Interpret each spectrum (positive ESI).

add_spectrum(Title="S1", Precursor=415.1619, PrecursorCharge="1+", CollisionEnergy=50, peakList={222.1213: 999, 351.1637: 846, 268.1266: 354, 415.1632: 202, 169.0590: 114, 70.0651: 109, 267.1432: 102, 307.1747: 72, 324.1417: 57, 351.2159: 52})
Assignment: C15H28N4NaO6S+; most likely C15H28N4O6S as [M+Na]+. No structure assigned. Class: Polypeptides. Estimated probability 0.97. RT 8.9 min.
Peak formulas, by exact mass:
415.1632: C15H28N4NaO6S+ (precursor)
351.1637: C14H24N4NaO5+ (loss of CH4OS)
324.1417: C14H23NNaO6+ (loss of CH5N3S)
307.1747: C13H24N4NaO3+
268.1266: C10H19N3NaO4+
267.1432: C10H20N4NaO3+
222.1213: C9H17N3NaO2+
169.0590: C5H10N2NaO3+
70.0651: C4H8N+

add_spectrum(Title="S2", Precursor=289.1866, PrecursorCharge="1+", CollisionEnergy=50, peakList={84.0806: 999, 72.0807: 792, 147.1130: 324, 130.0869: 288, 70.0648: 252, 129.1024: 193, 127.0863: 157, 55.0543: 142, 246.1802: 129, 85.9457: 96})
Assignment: C12H25N4O4+; most likely C12H24N4O4 as [M+H]+. No structure assigned. Class: Carboxylic acids and derivatives. Estimated probability 0.99. RT 8.9 min.
Structure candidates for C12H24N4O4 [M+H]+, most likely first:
CC(C)C(NC(N)=O)C(=O)NC(CCCCN)C(=O)O (in silico) 15%
other 85%
Peak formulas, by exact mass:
246.1802: C11H24N3O3+ (loss of HNCO)
147.1130: C6H15N2O2+
130.0869: C6H12NO2+
129.1024: C6H13N2O+
127.0863: C6H11N2O+
84.0806: C5H10N+
72.0807: C4H10N+
70.0648: C4H8N+
55.0543: C4H7+

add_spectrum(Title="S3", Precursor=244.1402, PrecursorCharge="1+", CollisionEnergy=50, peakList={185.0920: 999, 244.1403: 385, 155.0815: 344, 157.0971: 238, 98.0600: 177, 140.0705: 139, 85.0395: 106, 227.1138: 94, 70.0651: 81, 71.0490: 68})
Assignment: C9H18N5O3+; most likely C9H17N5O3 as [M+H]+. No structure assigned. Estimated probability 0.99. RT 8.9 min.
Peak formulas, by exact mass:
244.1403: C9H18N5O3+ (precursor)
227.1138: C9H15N4O3+ (loss of NH3)
185.0920: C8H13N2O3+ (loss of CH5N3)
157.0971: C7H13N2O2+ (loss of C2H5N3O)
155.0815: C7H11N2O2+ (loss of C2H7N3O)
140.0705: C7H10NO2+
98.0600: C5H8NO+
85.0395: C3H5N2O+
71.0490: C4H7O+
70.0651: C4H8N+

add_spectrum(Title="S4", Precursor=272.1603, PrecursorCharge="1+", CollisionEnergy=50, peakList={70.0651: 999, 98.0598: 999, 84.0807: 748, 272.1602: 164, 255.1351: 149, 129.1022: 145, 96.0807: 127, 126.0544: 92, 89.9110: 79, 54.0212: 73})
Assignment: C12H22N3O4+; most likely C12H21N3O4 as [M+H]+. No structure assigned. Class: Carboxylic acids and derivatives. Estimated probability 0.99. RT 8.9 min.
Structure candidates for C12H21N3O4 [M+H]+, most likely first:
NCCCCC(NC(=O)C1CCCN1C=O)C(=O)O (in silico) 20%
other 80%
Peak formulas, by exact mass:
272.1602: C12H22N3O4+ (precursor)
129.1022: C6H13N2O+
126.0544: C6H8NO2+
98.0598: C5H8NO+
96.0807: C6H10N+
84.0807: C5H10N+
70.0651: C4H8N+

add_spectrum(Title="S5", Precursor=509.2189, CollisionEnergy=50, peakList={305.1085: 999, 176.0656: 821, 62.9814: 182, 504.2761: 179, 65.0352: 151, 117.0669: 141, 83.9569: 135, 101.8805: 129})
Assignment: Unassigned. RT 8.9 min.

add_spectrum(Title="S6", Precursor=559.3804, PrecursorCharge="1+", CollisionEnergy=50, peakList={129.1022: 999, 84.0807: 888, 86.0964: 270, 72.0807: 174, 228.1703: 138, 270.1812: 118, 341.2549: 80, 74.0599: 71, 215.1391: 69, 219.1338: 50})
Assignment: C26H51N6O7+; most likely C26H50N6O7 as [M+H]+. No structure assigned. Class: Carboxylic acids and derivatives. Estimated probability 0.99. RT 9.0 min.
Peak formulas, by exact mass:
341.2549: C17H33N4O3+
270.1812: C13H24N3O3+
228.1703: C11H22N3O2+
219.1338: C9H19N2O4+
215.1391: C10H19N2O3+
129.1022: C6H13N2O+
86.0964: C5H12N+
84.0807: C5H10N+
74.0599: C3H8NO+
72.0807: C4H10N+

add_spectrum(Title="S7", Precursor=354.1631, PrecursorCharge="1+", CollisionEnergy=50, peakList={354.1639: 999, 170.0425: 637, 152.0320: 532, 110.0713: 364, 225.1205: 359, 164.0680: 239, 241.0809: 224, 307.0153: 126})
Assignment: C14H25N3NaO6+; most likely C14H25N3O6 as [M+Na]+. No structure assigned. Estimated probability 0.97. RT 9.0 min.
Peak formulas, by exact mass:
354.1639: C14H25N3NaO6+ (precursor)
241.0809: C10H13N2O5+
225.1205: C9H18N2NaO3+
170.0425: C5H9NNaO4+
164.0680: C7H11NNaO2+
152.0320: C5H7NNaO3+
110.0713: C5H8N3+

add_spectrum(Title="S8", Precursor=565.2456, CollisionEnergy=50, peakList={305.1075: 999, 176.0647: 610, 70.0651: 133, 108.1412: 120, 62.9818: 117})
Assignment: Unassigned. RT 9.0 min.

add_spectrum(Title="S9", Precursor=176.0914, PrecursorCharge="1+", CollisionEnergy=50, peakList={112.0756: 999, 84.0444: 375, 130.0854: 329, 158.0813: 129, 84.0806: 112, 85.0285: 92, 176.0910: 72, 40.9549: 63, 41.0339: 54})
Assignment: C7H13NO4, [M+H]+, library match (level 2). SMILES O=C(O)CCC(NCC)C(=O)O. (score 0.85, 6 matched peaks). RT 9.0 min.
Peak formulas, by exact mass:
176.0910: C7H14NO4+ (precursor)
158.0813: C7H12NO3+ (loss of H2O)
130.0854: C6H12NO2+ (loss of CH2O2)
112.0756: C6H10NO+ (loss of CH2O2 + H2O)
85.0285: C4H5O2+ (loss of C3H9NO2)
84.0806: C5H10N+ (loss of C2H4O4)
84.0444: C4H6NO+ (loss of C3H8O3)

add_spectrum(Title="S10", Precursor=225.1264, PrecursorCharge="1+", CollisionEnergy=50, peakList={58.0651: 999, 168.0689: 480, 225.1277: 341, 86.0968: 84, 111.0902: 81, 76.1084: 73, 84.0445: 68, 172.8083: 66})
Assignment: Composition C8H21N2O3S+; not identified further. Class: Organic sulfonic acids and derivatives. Estimated probability 1.00. RT 9.0 min.
Structure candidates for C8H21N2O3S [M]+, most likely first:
3-aminopropyl-dimethyl-(3-sulfopropyl)azanium, C[N+](C)(CCCN)CCCS(=O)(=O)O 30%
other 70%
Peak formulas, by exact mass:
225.1277: C8H21N2O3S+ (precursor)
168.0689: C5H14NO3S+ (loss of C3H7N)
86.0968: C5H12N+
84.0445: C4H6NO+
58.0651: C3H8N+

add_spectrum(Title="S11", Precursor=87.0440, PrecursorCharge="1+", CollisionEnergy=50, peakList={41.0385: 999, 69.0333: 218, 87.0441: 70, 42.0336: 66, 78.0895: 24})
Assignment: C4H7O2+; most likely C4H6O2 as [M+H]+. No structure assigned. Estimated probability 0.99. RT 9.0 min.
Structure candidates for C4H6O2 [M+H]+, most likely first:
Crotonic acid, CC=CC(=O)O 11%
gamma-Butyrolactone, O=C1CCCO1 8%
Cyclopropane carboxylic acid, O=C(O)C1CC1 8%
Methacrylic acid, C=C(C)C(=O)O 4%
beta-Butyrolactone, CC1CC(=O)O1 4%
other 65%
Peak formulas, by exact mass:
87.0441: C4H7O2+ (precursor)
69.0333: C4H5O+ (loss of H2O)
41.0385: C3H5+ (loss of CH2O2)

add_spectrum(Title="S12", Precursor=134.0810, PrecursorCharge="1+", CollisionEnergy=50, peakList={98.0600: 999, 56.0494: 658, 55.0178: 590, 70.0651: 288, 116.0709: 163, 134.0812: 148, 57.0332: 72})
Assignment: C5H12NO3+; most likely C5H11NO3 as [M+H]+. No structure assigned. Class: Carboxylic acids and derivatives. Estimated probability 0.99. RT 9.0 min.
Structure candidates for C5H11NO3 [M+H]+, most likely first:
5-amino-4-hydroxypentanoic acid, NCC(O)CCC(=O)O 40%
5-amino-5-hydroxypentanoic acid, NC(O)CCCC(=O)O 12%
4-amino-5-hydroxypentanoic acid, NC(CO)CCC(=O)O 6%
other 42%
Peak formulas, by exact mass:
134.0812: C5H12NO3+ (precursor)
116.0709: C5H10NO2+ (loss of H2O)
98.0600: C5H8NO+ (loss of 2 H2O)
70.0651: C4H8N+ (loss of CH2O2 + H2O)
57.0332: C3H5O+ (loss of C2H7NO2)
56.0494: C3H6N+ (loss of C2H6O3)
55.0178: C3H3O+ (loss of C2H9NO2)

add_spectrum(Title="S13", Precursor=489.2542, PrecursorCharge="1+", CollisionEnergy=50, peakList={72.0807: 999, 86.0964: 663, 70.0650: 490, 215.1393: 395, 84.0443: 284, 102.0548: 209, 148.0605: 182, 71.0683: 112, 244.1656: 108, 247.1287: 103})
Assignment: Composition C21H37N4O9+; not identified further. Class: Polypeptides. Estimated probability 1.00. RT 9.0 min.
Peak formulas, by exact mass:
247.1287: C10H19N2O5+
244.1656: C11H22N3O3+
215.1393: C10H19N2O3+
148.0605: C5H10NO4+
102.0548: C4H8NO2+
86.0964: C5H12N+
84.0443: C4H6NO+
72.0807: C4H10N+
70.0650: C4H8N+

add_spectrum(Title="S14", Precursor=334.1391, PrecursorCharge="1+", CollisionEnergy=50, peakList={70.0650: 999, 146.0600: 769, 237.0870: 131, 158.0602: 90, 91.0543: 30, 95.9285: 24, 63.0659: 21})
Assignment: C16H20N3O5+; most likely C16H19N3O5 as [M+H]+. No structure assigned. Estimated probability 0.87. RT 9.0 min.
Structure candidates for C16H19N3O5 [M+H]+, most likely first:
O=C(O)C(CC1(O)C(=O)Nc2ccccc21)NC(=O)C1CCCN1 (in silico) 16%
other 84%
Peak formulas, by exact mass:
237.0870: C11H13N2O4+ (loss of C5H7NO)
158.0602: C10H8NO+
146.0600: C9H8NO+
70.0650: C4H8N+

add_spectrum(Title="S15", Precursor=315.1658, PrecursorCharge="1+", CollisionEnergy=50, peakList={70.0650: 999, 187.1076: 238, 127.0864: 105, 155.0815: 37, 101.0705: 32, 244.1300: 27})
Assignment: C13H23N4O5+; most likely C13H22N4O5 as [M+H]+. No structure assigned. Class: Polypeptides. Estimated probability 1.00. RT 9.1 min.
Structure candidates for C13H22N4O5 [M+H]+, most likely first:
CC(N)C(=O)NCC(=O)N1CCCC1C(=O)NC(C)C(=O)O (in silico) 21%
other 79%
Peak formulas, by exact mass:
187.1076: C8H15N2O3+
127.0864: C6H11N2O+
70.0650: C4H8N+

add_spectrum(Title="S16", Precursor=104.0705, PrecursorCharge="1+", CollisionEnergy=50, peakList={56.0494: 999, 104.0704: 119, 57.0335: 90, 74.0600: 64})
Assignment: Composition C4H10NO2+; not identified further. Estimated probability 1.00. RT 9.1 min.
Peak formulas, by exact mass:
104.0704: C4H10NO2+ (precursor)
74.0600: C3H8NO+ (loss of CH2O)
57.0335: C3H5O+ (loss of CH5NO)
56.0494: C3H6N+ (loss of CH4O2)

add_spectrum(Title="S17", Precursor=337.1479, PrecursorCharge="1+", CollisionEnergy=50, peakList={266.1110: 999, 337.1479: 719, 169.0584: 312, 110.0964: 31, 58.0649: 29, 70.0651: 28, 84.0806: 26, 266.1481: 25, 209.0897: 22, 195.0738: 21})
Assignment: C13H22N4NaO5+; most likely C13H22N4O5 as [M+Na]+. No structure assigned. Class: Polypeptides. Estimated probability 0.99. RT 9.1 min.
Structure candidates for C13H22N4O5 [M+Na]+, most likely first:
CC(NC(=O)C1CCCN1C(=O)C(C)NC(=O)CN)C(=O)O 22%
CC(N)C(=O)NCC(=O)N1CCCC1C(=O)NC(C)C(=O)O (in silico) 4%
other 74%
Peak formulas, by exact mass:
337.1479: C13H22N4NaO5+ (precursor)
266.1110: C10H17N3NaO4+ (loss of C3H5NO)
169.0584: C5H10N2NaO3+

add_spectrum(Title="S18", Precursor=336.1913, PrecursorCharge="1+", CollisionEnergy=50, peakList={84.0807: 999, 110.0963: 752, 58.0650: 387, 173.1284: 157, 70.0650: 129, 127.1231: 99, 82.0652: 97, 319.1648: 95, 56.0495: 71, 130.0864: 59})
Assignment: Composition C17H26N3O4+; not identified further. Class: Carboxylic acids and derivatives. Estimated probability 1.00. RT 9.1 min.
Peak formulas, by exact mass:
319.1648: C17H23N2O4+ (loss of NH3)
173.1284: C8H17N2O2+
130.0864: C6H12NO2+
127.1231: C7H15N2+
110.0963: C7H12N+
84.0807: C5H10N+
82.0652: C5H8N+
70.0650: C4H8N+
58.0650: C3H8N+
56.0495: C3H6N+

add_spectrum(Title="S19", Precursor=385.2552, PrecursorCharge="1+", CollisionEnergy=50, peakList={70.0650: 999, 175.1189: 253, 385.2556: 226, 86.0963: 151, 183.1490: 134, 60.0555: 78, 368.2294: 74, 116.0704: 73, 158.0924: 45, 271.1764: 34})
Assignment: C17H33N6O4+; most likely C17H32N6O4 as [M+H]+. No structure assigned. Class: Polypeptides. Estimated probability 1.00. RT 9.1 min.
Structure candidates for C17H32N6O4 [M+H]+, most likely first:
prolylisoleucylarginine, CCC(C)C(NC(=O)C1CCCN1)C(=O)NC(CCCN=C(N)N)C(=O)O 34%
Pro-Leu-Arg, CC(C)CC(NC(=O)C1CCCN1)C(=O)NC(CCCN=C(N)N)C(=O)O 5%
other 61%
Peak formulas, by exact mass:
385.2556: C17H33N6O4+ (precursor)
368.2294: C17H30N5O4+ (loss of NH3)
183.1490: C10H19N2O+
175.1189: C6H15N4O2+
158.0924: C6H12N3O2+
116.0704: C5H10NO2+
86.0963: C5H12N+
70.0650: C4H8N+

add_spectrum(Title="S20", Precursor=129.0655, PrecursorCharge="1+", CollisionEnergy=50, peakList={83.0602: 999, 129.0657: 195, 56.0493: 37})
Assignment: C5H9N2O2+; most likely C5H8N2O2 as [M+H]+. No structure assigned. Class: Carboxylic acids and derivatives. Estimated probability 0.95. RT 9.1 min.
Structure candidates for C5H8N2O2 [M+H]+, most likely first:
1,4,5,6-tetrahydropyridazine-6-carboxylic acid, O=C(O)C1CCC=NN1 15%
2-Amino-4-cyanobutanoic acid, N#CCCC(N)C(=O)O 6%
3-methyl-4,5-dihydro-1H-pyrazole-5-carboxylic acid, CC1=NNC(C(=O)O)C1 4%
1,4,5,6-tetrahydropyrimidine-6-carboxylic acid, O=C(O)C1CCN=CN1 4%
other 71%
Peak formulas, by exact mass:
129.0657: C5H9N2O2+ (precursor)
83.0602: C4H7N2+ (loss of CH2O2)

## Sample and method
MS platform: Thermo Orbitrap Exploris 240
Run type: pooled QC
This injection: material: Bacterial cells
Title: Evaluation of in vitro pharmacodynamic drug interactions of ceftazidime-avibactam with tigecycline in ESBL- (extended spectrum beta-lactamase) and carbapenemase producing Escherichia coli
